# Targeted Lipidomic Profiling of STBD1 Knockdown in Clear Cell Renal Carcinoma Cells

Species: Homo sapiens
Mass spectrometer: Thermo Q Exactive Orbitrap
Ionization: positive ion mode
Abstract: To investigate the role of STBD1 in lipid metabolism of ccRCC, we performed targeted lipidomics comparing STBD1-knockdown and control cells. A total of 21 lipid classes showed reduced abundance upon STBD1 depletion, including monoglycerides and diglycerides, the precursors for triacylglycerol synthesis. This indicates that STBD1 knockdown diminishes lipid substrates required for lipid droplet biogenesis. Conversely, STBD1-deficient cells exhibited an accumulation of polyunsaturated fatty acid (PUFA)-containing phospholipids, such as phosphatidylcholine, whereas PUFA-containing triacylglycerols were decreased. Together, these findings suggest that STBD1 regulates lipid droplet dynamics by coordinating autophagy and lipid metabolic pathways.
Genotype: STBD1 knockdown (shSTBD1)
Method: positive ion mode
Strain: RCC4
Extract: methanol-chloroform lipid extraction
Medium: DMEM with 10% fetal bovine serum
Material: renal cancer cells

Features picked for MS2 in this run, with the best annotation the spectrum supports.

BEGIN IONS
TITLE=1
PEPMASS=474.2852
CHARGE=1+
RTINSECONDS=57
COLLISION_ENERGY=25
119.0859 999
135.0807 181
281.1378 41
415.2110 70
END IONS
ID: Peaks explained: 135.0807 C9H11O+, 119.0859 C9H11+. Ion formula C27H40NO6+; adduct and structure open. Estimated probability 0.91.

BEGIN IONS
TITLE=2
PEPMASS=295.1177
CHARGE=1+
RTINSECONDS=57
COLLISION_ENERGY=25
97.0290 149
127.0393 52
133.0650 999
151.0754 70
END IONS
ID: Main product ions: 133.0650 C9H9O+, 97.0290 C5H5O2+. Ion formula C15H19O6+; adduct and structure open. Estimated probability 1.00.

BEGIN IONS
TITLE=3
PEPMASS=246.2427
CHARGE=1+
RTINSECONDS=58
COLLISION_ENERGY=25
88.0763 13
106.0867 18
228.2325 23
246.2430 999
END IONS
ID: Ion formula C14H32NO2+; adduct and structure open. Estimated probability 1.00.

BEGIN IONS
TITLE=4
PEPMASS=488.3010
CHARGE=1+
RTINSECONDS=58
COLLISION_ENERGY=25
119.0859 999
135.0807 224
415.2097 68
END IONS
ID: Fragments: 135.0807 C9H11O+, 119.0859 C9H11+. Ion formula C28H42NO6+; adduct and structure open. Estimated probability 0.96.

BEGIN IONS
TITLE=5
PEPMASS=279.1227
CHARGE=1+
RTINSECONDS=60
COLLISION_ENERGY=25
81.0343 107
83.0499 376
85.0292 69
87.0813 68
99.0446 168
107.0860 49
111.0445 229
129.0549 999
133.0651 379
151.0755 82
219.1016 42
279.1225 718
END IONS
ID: Fragment formulas: 133.0651 C9H9O+, 129.0549 C6H9O3+, 111.0445 C6H7O2+, 83.0499 C5H7O+. Ion formula C15H19O5+; adduct and structure open. Estimated probability 0.98.

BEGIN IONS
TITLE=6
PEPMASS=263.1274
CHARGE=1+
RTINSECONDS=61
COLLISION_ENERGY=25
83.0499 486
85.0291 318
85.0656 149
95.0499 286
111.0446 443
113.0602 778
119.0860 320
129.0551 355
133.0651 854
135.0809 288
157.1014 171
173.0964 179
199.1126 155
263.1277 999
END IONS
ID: Main product ions: 133.0651 C9H9O+, 129.0551 C6H9O3+, 119.0860 C9H11+, 113.0602 C6H9O2+, 111.0446 C6H7O2+, 83.0499 C5H7O+. Ion formula C15H19O4+; adduct and structure open. Estimated probability 0.99.

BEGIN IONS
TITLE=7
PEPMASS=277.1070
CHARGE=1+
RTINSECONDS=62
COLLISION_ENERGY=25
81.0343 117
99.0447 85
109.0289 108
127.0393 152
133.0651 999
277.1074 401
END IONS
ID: Ion formula C15H17O5+; adduct and structure open. Estimated probability 0.99.

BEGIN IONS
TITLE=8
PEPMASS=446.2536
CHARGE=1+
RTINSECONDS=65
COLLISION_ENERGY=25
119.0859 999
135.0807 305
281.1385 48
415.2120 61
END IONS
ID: Fragment formulas: 135.0807 C9H11O+, 119.0859 C9H11+. C25H36NO6+; most likely C25H32O6 as [M+NH4]+. No structure assigned. Estimated probability 0.90.
Possible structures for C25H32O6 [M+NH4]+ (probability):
- Cc1ccc(C2OC(C(O)CO)C3OC(c4ccc(C)c(C)c4)OC(C)C3O2)cc1C: 13%
- Cc1ccc(C2OC3COC(c4ccc(C(C)C)cc4)OC3C(C(O)CO)O2)cc1C: 9%
- Cc1ccc(C2OCC3OC(c4ccc(C(C)C)cc4)OC(C(O)CO)C3O2)cc1C: 5%
- other: 73%

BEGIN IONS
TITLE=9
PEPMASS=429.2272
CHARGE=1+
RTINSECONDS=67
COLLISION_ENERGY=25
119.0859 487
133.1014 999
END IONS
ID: Main product ions: 133.1014 C10H13+, 119.0859 C9H11+. C25H33O6+; most likely C25H32O6 as [M+H]+. No structure assigned. Estimated probability 0.72.

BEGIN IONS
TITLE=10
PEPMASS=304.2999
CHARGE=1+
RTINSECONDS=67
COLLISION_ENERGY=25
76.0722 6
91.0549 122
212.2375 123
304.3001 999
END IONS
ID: Assigned ions: 212.2375 C14H30N+, 91.0549 C7H7+. Ion formula C21H38N+; adduct and structure open. Likely class: Benzene and substituted derivatives. Estimated probability 1.00.

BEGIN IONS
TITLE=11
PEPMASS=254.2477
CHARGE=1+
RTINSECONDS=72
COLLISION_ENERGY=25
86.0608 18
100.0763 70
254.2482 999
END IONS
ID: Ion formula C16H32NO+; adduct and structure open. Estimated probability 0.99.

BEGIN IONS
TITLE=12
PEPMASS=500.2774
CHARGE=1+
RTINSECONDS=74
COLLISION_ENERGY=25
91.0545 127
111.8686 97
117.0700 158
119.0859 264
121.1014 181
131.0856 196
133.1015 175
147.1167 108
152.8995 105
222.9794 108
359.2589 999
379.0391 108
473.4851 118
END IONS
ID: Fragment formulas: 359.2589 C23H35O3+, 131.0856 C10H11+, 119.0859 C9H11+. lysophosphatidylethanolamine; LPE 20:5; C25H42NO7P; [M+H]+. The chain is known only by its carbons and double bonds.

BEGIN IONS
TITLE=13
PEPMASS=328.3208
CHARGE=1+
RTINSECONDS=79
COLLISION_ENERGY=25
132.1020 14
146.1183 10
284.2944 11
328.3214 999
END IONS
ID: Main product ions: 146.1183 C7H16NO2+, 132.1020 C6H14NO2+. Ion formula C20H42NO2+; adduct and structure open. Estimated probability 0.97.

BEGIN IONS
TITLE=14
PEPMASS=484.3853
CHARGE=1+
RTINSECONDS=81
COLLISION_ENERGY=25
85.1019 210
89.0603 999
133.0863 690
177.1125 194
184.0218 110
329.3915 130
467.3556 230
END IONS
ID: Main product ions: 177.1125 C8H17O4+, 133.0863 C6H13O3+, 89.0603 C4H9O2+, 85.1019 C6H13+. C24H54NO8+; most likely C24H50O8 as [M+NH4]+. No structure assigned. Likely class: Organooxygen compounds. Estimated probability 0.97.
Possible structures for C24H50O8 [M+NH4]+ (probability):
- CCCCCCCCCCOCCOCCOCCOCCOCCOCCOCCO: 49%
- CC(C)CCCCCCCOCCOCCOCCOCCOCCOCCOCCO: 4%
- other: 47%

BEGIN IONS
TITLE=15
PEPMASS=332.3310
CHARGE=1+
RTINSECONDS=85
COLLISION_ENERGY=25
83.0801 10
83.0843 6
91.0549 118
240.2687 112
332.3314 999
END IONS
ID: Benzyl-dimethyl-tetradecylammonium, CCCCCCCCCCCCCC[N+](C)(C)Cc1ccccc1 or a close isomer (C23H42N, [M]+). Likely class: Benzene and substituted derivatives. Estimated probability 0.97.
Possible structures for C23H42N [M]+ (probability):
- Benzyl-dimethyl-tetradecylammonium, CCCCCCCCCCCCCC[N+](C)(C)Cc1ccccc1: 97%
- other: 3%

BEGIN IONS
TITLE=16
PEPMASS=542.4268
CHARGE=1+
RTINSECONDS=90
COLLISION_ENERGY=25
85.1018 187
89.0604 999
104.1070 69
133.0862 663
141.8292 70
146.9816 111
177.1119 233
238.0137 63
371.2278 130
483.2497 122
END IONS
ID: Fragment formulas: 133.0862 C6H13O3+, 89.0604 C4H9O2+, 85.1018 C6H13+. C27H60NO9+; most likely C27H56O9 as [M+NH4]+. No structure assigned. Likely class: Organooxygen compounds. Estimated probability 0.95.
Possible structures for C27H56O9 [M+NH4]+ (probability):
- CCCCCCCCCCCOCCOCCOCCOCCOCCOCCOCCOCCO: 18%
- CCCCCCCCCC(C)OCCOCCOCCOCCOCCOCCOCCOCCO (in silico): 10%
- CCCCCCCCC(CC)OCCOCCOCCOCCOCCOCCOCCOCCO (in silico): 4%
- other: 68%

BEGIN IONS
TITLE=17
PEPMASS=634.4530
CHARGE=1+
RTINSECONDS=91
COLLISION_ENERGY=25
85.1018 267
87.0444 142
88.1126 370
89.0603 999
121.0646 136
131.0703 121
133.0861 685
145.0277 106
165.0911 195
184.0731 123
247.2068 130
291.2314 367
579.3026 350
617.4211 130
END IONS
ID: Peaks explained: 165.0911 C10H13O2+, 133.0861 C6H13O3+, 121.0646 C8H9O+, 89.0603 C4H9O2+, 87.0444 C4H7O2+, 85.1018 C6H13+. Ion formula C33H64NO10+; adduct and structure open. Likely class: Phenol ethers. Estimated probability 1.00.

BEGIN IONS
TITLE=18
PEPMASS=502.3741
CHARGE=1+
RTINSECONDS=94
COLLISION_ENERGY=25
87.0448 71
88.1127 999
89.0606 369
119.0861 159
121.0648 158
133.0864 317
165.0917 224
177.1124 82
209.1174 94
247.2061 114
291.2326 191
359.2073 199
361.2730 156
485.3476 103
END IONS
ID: Ion formula C27H52NO7+; adduct and structure open. Estimated probability 0.97.

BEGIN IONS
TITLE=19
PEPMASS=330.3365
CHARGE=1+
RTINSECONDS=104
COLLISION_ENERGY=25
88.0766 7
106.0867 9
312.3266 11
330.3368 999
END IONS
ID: Ion formula C20H44NO2+; adduct and structure open. Estimated probability 1.00.

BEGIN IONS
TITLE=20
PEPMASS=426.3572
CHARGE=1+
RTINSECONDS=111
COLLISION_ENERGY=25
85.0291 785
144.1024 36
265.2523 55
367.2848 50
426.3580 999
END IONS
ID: Fragment formulas: 144.1024 C7H14NO2+, 85.0291 C4H5O2+. [M+H]+ of CAR 18:1, C25H47NO4 (rule-based lipid annotation).

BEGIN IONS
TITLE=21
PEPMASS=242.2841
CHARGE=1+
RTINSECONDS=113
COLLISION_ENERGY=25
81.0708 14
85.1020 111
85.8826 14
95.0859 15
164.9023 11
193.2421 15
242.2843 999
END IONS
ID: Ion formula C16H36N+; adduct and structure open. Likely class: Organonitrogen compounds. Estimated probability 1.00.

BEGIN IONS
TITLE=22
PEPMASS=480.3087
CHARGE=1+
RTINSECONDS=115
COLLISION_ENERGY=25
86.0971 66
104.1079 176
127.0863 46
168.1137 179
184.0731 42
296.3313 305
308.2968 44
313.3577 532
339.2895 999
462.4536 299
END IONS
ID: LPE 18:1, C23H46NO7P, [M+H]+; lysophosphatidylethanolamine by its class-specific fragments. Double-bond position and branching are not determined.

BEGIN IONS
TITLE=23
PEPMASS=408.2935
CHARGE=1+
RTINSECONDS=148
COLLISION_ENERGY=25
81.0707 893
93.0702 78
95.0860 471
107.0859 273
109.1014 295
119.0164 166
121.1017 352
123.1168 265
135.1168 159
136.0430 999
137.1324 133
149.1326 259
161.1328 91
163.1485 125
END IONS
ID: Peaks explained: 136.0430 C4H10NO2S+, 121.1017 C9H13+, 109.1014 C8H13+, 107.0859 C8H11+, 95.0860 C7H11+, 81.0707 C6H9+. C24H42NO2S+; most likely C24H41NO2S as [M+H]+. No structure assigned. Likely class: Prenol lipids. Estimated probability 0.97.
Possible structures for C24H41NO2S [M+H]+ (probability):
- COC(=O)C(N)CSCC=C(C)CCC=C(C)CCC=C(C)CCC=C(C)C: 37%
- COC(=O)C(CS)NCC=C(C)CCC=C(C)CCC=C(C)CCC=C(C)C: 4%
- COC(=O)C(N)CSC(C=C(C)CCC=C(C)C)CC=C(C)CCC=C(C)C: 3%
- other: 56%

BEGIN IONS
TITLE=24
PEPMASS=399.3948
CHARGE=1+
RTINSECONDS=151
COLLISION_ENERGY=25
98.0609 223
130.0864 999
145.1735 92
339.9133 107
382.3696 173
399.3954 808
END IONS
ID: Ion formula C24H51N2O2+; adduct and structure open. Estimated probability 0.97.

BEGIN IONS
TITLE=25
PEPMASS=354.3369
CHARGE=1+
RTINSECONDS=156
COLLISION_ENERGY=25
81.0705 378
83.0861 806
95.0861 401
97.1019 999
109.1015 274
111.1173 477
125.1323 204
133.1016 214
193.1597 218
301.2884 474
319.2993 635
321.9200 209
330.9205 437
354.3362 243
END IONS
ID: Fragments: 97.1019 C7H13+, 83.0861 C6H11+. Ion formula C22H44NO2+; adduct and structure open. Estimated probability 1.00.
Possible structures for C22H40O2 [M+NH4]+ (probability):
- [(E)-nonadec-8-enyl] prop-2-enoate, C=CC(=O)OCCCCCCCC=CCCCCCCCCCC: 13%
- other: 87%

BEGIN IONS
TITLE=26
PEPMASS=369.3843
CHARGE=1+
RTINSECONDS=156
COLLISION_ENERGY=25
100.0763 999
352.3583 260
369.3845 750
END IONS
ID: Assigned ions: 352.3583 C23H46NO+, 100.0763 C5H10NO+. Ion formula C23H49N2O+; adduct and structure open. Estimated probability 0.99.

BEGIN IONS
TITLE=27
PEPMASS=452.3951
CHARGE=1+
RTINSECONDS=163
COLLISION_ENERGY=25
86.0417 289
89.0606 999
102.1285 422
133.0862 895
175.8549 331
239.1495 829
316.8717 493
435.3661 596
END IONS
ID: Ion formula C24H54NO6+; adduct and structure open. Likely class: Organooxygen compounds. Estimated probability 0.97.

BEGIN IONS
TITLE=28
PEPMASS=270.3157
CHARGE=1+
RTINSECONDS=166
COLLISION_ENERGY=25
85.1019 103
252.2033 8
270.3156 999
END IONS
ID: Ion formula C18H40N+; adduct and structure open. Likely class: Organonitrogen compounds. Estimated probability 1.00.
Possible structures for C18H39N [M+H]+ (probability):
- Octadecylamine, CCCCCCCCCCCCCCCCCCN: 14%
- N,N-dimethylhexadecan-1-amine, CCCCCCCCCCCCCCCCN(C)C: 8%
- other: 78%

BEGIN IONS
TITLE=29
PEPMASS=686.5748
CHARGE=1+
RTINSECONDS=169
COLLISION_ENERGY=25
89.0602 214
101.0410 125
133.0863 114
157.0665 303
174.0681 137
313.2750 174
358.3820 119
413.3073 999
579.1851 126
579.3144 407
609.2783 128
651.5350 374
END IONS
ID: Fragment formulas: 413.3073 C27H41O3+, 313.2750 C19H37O3+, 157.0665 C11H9O+. [M+NH4]+ of DG 16:0_24:6, C43H72O5 (rule-based lipid annotation).

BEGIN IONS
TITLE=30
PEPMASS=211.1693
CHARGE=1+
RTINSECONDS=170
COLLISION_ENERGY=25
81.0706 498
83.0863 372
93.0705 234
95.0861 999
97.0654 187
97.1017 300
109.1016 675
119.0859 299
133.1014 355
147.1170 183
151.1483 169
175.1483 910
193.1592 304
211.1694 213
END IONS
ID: Fragment formulas: 175.1483 C13H19+, 109.1016 C8H13+, 95.0861 C7H11+, 81.0706 C6H9+. Ion formula C13H23O2+; adduct and structure open. Estimated probability 1.00.
